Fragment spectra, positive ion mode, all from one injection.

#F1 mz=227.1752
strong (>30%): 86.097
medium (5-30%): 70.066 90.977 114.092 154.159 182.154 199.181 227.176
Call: Composition C12H23N2O2+; not identified further. Likely class: Carboxylic acids and derivatives. Retention time: 200 s.
Peak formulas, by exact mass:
- 227.176 = C12H23N2O2+ (precursor)
- 199.181 = C11H23N2O+
- 182.154 = C11H20NO+
- 154.159 = C10H20N+
- 114.092 = C6H12NO+
- 86.097 = C5H12N+
- 70.066 = C4H8N+

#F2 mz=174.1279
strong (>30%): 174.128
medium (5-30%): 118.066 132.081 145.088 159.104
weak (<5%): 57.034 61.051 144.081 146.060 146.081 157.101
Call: Composition C12H16N+; not identified further. May be an in-source fragment. Retention time: 196 s.
Peak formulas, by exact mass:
- 174.128 = C12H16N+ (precursor)
- 159.104 = C11H13N+•
- 157.101 = C12H13+
- 145.088 = C10H11N+•
- 144.081 = C10H10N+
- 132.081 = C9H10N+
- 118.066 = C8H8N+

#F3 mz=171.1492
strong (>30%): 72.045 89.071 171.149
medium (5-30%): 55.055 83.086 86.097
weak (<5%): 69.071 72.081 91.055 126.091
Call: C9H19N2O+; most likely C9H18N2O as [M+H]+. No structure assigned. Retention time: 198 s.
Peak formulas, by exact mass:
- 171.149 = C9H19N2O+ (precursor)
- 126.091 = C7H12NO+
- 91.055 = C7H7+
- 89.071 = C3H9N2O+
- 86.097 = C5H12N+
- 83.086 = C6H11+
- 72.081 = C4H10N+
- 72.045 = C3H6NO+
- 69.071 = C5H9+
- 55.055 = C4H7+
Chance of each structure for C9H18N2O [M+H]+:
- 3-Cyclohexyl-1,1-dimethylurea, CN(C)C(=O)NC1CCCCC1 (0.38)
- not listed (0.62)

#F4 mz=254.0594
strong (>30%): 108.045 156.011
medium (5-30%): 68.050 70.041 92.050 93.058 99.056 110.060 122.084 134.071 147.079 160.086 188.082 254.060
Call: C10H12N3O3S+; most likely C10H11N3O3S as [M+H]+. No structure assigned. Likely class: Benzene and substituted derivatives. Retention time: 199 s.
Peak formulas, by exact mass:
- 254.060 = C10H12N3O3S+ (precursor)
- 188.082 = C10H10N3O+
- 160.086 = C9H10N3+
- 156.011 = C6H6NO2S+
- 147.079 = C8H9N3+•
- 134.071 = C7H8N3+
- 122.084 = C7H10N2+•
- 110.060 = C6H8NO+
- 108.045 = C6H6NO+
- 99.056 = C4H7N2O+
- 93.058 = C6H7N+•
- 92.050 = C6H6N+
- 68.050 = C4H6N+

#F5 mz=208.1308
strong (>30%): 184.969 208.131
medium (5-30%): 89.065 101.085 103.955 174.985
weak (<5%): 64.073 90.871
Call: Not annotated. Retention time: 200 s.

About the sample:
Source: Bacillus subtilis
Acquired on: Q Exactive HF
Preparation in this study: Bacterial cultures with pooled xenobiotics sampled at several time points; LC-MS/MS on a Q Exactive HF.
This injection: method: Q Exactive HF; time: time point 9
Dataset: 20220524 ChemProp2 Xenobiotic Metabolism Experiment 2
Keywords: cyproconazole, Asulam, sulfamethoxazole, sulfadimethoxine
